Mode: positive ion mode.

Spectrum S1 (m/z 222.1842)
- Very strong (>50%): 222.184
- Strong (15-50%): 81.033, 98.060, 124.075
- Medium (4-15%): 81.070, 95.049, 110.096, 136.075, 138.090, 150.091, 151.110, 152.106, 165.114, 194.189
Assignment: Composition C14H24NO+; not identified further. Eluted at 6.6 min.

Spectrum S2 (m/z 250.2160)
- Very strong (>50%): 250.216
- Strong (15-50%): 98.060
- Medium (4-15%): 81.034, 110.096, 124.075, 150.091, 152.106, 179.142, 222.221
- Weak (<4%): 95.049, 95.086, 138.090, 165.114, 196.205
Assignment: Composition C16H28NO+; not identified further. Eluted at 7.4 min.

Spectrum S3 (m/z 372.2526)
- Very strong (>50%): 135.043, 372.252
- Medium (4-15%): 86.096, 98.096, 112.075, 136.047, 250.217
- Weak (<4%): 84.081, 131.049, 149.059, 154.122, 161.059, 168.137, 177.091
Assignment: C23H34NO3+; most likely C23H33NO3 as [M+H]+. No structure assigned. Likely class: Benzodioxoles. Eluted at 8.0 min.
Structure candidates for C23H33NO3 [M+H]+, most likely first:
  11-(1,3-benzodioxol-5-yl)-1-piperidin-1-ylundec-10-en-1-one, O=C(CCCCCCCCC=Cc1ccc2c(c1)OCO2)N1CCCCC1 (in silico): 0.22
  something else: 0.78

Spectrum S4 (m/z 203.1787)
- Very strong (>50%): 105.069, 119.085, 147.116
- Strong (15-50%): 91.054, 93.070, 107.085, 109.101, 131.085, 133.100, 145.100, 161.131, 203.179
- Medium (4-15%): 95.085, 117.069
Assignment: Composition C15H23+; not identified further. Eluted at 7.1 min.

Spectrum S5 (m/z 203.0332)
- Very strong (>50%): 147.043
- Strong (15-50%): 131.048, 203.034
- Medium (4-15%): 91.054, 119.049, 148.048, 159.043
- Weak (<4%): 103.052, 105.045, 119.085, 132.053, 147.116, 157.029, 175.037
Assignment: Composition C11H7O4+; not identified further. Likely class: Coumarins and derivatives. Eluted at 8.0 min.

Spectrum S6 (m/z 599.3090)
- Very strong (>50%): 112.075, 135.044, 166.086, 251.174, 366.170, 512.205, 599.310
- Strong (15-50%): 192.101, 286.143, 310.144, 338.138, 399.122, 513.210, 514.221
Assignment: C36H43N2O6+; most likely C36H42N2O6 as [M+H]+. No structure assigned. Likely class: Benzodioxoles. Eluted at 7.7 min.
Structure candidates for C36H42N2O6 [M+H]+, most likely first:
  O=C(C1C(C=Cc2ccc3c(c2)OCO3)C(CCC=Cc2ccc3c(c2)OCO3)C1C(=O)N1CCCCC1)N1CCCCC1 (in silico): 0.11
  O=C(C1C=CC(c2ccc3c(c2)OCO3)C(CCC=Cc2ccc3c(c2)OCO3)C1C(=O)N1CCCCC1)N1CCCCC1 (in silico): 0.04
  something else: 0.85

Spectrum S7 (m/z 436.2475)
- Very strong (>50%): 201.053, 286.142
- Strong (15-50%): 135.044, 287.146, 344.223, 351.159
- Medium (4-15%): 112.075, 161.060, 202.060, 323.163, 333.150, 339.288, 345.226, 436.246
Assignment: Composition C27H34NO4+; not identified further. Eluted at 7.5 min.

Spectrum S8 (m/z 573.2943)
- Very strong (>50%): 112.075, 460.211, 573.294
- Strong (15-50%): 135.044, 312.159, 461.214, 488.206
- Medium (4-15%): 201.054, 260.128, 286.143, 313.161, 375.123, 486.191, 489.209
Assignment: C34H41N2O6+; most likely C34H40N2O6 as [M+H]+. No structure assigned. Likely class: Benzodioxoles. Eluted at 7.3 min.
Structure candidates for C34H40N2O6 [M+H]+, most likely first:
  O=C(C1C=CC(c2ccc3c(c2)OCO3)C(C(=O)N2CCCCC2)C1CCc1ccc2c(c1)OCO2)N1CCCCC1: 0.27
  O=C(C=CC1C(CCc2ccc3c(c2)OCO3)C(C(=O)N2CCCCC2)C1c1ccc2c(c1)OCO2)N1CCCCC1: 0.06
  O=C(C1C=CC(c2ccc3c(c2)OCO3)C(CCc2ccc3c(c2)OCO3)C1C(=O)N1CCCCC1)N1CCCCC1 (in silico): 0.05
  something else: 0.62

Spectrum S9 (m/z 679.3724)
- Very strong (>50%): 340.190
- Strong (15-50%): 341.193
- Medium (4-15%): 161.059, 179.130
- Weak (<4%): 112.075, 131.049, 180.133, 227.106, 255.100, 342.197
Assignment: Composition C42H51N2O6+; not identified further. Likely class: Benzodioxoles. Eluted at 7.0 min.

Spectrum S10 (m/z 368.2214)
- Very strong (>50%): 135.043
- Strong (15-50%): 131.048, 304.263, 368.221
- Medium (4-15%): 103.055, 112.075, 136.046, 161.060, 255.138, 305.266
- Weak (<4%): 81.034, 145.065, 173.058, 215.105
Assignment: Composition C23H30NO3+; not identified further. Likely class: Benzodioxoles. Eluted at 7.7 min.

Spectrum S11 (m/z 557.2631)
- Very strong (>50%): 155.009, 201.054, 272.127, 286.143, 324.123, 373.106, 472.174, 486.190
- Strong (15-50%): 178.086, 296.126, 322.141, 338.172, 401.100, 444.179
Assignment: C33H37N2O6+; most likely C33H36N2O6 as [M+H]+. No structure assigned. Likely class: Benzodioxoles. Eluted at 6.8 min.

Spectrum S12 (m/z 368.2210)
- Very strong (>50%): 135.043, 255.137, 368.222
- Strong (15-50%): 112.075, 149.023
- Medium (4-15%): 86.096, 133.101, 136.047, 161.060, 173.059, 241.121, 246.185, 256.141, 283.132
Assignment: Composition C23H30NO3+; not identified further. Likely class: Benzodioxoles. Eluted at 7.3 min.

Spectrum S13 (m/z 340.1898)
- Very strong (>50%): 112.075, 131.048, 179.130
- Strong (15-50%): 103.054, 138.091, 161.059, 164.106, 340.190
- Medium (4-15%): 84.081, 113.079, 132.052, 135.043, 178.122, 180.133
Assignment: Composition C21H26NO3+; not identified further. Eluted at 7.0 min.

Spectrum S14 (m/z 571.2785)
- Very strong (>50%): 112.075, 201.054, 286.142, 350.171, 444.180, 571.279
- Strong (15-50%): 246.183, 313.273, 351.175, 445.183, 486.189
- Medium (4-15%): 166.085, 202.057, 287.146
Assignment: Composition C34H39N2O6+; not identified further. Likely class: Benzodioxoles. Eluted at 6.8 min.

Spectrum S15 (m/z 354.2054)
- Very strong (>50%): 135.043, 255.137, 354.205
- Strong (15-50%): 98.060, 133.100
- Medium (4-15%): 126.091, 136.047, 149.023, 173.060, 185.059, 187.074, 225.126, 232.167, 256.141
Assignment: Composition C22H28NO3+; not identified further. Likely class: Benzodioxoles. Eluted at 6.7 min.

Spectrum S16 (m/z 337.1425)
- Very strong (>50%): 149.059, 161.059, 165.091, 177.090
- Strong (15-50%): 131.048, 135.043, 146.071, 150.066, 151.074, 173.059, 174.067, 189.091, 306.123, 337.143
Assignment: Composition C21H21O4+; not identified further. Eluted at 6.9 min.

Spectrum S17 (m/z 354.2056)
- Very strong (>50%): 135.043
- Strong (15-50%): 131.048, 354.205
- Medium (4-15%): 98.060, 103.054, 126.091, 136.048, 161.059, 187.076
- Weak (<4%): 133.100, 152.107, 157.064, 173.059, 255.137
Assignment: Composition C22H28NO3+; not identified further. Likely class: Benzodioxoles. Eluted at 7.3 min.

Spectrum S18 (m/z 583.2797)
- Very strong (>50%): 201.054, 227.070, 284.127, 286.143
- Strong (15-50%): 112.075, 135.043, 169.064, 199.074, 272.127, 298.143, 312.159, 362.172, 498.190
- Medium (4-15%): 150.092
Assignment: C35H39N2O6+; most likely C35H38N2O6 as [M+H]+. No structure assigned. Likely class: Benzodioxoles. Eluted at 7.0 min.

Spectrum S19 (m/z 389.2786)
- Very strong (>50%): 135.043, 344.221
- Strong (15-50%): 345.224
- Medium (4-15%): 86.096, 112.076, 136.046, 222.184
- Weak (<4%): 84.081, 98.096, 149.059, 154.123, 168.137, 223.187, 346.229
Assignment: C23H37N2O3+; most likely C23H33NO3 as [M+NH4]+. No structure assigned. Likely class: Benzodioxoles. Eluted at 7.4 min.
Structure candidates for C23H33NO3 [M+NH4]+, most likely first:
  11-(1,3-benzodioxol-5-yl)-1-piperidin-1-ylundec-10-en-1-one, O=C(CCCCCCCCC=Cc1ccc2c(c1)OCO2)N1CCCCC1 (in silico): 0.21
  something else: 0.79

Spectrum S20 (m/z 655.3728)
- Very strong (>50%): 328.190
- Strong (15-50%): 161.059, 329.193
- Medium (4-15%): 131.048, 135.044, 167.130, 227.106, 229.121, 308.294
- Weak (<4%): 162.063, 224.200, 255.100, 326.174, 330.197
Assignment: Composition C40H51N2O6+; not identified further. Likely class: Benzodioxoles. Eluted at 6.9 min.

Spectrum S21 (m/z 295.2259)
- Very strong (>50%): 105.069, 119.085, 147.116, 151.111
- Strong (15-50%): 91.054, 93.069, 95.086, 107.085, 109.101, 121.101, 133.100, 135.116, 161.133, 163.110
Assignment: Composition C18H31O3+; not identified further. Eluted at 7.3 min.

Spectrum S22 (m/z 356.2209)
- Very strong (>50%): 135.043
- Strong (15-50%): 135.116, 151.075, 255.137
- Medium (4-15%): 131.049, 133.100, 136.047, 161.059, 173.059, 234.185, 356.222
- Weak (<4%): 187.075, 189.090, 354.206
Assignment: Composition C22H30NO3+; not identified further. Likely class: Benzodioxoles. Eluted at 6.9 min.

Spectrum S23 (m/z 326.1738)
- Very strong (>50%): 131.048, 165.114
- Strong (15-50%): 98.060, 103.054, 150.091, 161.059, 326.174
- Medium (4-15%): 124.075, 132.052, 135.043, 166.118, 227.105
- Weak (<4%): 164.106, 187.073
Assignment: Composition C20H24NO3+; not identified further. Likely class: Benzodioxoles. Eluted at 6.6 min.

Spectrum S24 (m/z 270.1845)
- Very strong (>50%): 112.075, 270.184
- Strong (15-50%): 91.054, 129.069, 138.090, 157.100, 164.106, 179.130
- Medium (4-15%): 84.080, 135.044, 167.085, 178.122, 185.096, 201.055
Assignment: C18H24NO+; most likely C18H23NO as [M+H]+. No structure assigned. Eluted at 6.7 min.
Structure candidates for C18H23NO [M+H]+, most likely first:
  O=C(C=CC=CCCc1ccccc1)N1CCCCC1 (in silico): 0.15
  something else: 0.85

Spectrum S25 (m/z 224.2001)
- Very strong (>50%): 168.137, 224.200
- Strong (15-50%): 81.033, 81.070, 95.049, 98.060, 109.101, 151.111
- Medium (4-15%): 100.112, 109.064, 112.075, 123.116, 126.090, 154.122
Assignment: Composition C14H26NO+; not identified further. Likely class: Fatty Acyls. Eluted at 6.8 min.

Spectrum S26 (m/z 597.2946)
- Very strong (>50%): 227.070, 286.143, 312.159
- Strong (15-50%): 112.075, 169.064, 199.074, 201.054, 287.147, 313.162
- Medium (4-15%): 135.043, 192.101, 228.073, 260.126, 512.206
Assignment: C36H41N2O6+; most likely C36H40N2O6 as [M+H]+. No structure assigned. Eluted at 7.3 min.
Structure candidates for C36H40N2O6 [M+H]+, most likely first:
  O=C(C1C=CC(C=Cc2ccc3c(c2)OCO3)C(C=Cc2ccc3c(c2)OCO3)C1C(=O)N1CCCCC1)N1CCCCC1: 0.07
  Pipercyclobutanamide B, O=C(C=CC1C(C=CC=Cc2ccc3c(c2)OCO3)C(C(=O)N2CCCCC2)C1c1ccc2c(c1)OCO2)N1CCCCC1: 0.05
  O=C(C=CC1C(C=Cc2ccc3c(c2)OCO3)C(C=Cc2ccc3c(c2)OCO3)C1C(=O)N1CCCCC1)N1CCCCC1: 0.04
  O=C(C=CC1C(C=Cc2ccc3c(c2)OCO3)C(C=CC(=O)N2CCCCC2)C1c1ccc2c(c1)OCO2)N1CCCCC1 (in silico): 0.04
  something else: 0.80

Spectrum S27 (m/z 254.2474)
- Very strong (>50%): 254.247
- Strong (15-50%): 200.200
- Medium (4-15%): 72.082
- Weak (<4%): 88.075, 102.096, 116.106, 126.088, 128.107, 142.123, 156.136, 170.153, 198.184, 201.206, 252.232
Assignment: Composition C16H32NO+; not identified further. Eluted at 7.9 min.

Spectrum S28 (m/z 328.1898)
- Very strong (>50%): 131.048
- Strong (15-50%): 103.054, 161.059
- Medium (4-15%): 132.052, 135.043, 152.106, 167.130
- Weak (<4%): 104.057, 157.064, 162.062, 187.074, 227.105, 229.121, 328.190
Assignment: Composition C20H26NO3+; not identified further. Likely class: Benzodioxoles. Eluted at 6.8 min.

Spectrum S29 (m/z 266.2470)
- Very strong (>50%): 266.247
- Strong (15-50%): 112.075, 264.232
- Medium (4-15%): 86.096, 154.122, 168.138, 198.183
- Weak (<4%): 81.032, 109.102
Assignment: Composition C17H32NO+; not identified further. Likely class: Piperidines. Eluted at 8.1 min.

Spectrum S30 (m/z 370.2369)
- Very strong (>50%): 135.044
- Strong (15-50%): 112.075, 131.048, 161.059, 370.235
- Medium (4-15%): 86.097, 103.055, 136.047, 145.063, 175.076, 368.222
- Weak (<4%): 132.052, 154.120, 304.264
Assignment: Composition C23H32NO3+; not identified further. Likely class: Benzodioxoles. Eluted at 7.8 min.

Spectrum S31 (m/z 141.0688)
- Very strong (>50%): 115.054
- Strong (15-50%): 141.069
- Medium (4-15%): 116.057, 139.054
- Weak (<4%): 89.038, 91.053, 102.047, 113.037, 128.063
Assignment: Composition C11H9+; not identified further. Eluted at 6.5 min.

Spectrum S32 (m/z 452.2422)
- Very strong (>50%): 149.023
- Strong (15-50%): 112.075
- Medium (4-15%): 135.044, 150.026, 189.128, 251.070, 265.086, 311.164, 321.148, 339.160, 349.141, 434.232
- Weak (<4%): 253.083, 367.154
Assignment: Composition C27H34NO5+; not identified further. Eluted at 8.2 min.

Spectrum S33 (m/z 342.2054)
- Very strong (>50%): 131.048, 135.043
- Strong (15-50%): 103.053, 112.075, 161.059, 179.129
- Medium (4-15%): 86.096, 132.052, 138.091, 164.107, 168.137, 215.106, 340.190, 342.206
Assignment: Composition C21H28NO3+; not identified further. Likely class: Benzodioxoles. Eluted at 7.1 min.

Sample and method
Source given for the study: food metagenome
Instrument: maXis
Preparation in this study: Standard ethanol extraction; C18 reversed-phase UHPLC on a Bruker maXis Impact, positive-mode LC-MS/MS.
Extract: ethanol
Method: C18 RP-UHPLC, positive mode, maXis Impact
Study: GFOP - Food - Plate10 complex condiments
Keywords: Global FoodOmics, GFOP, food, complex, condiment, metabolome
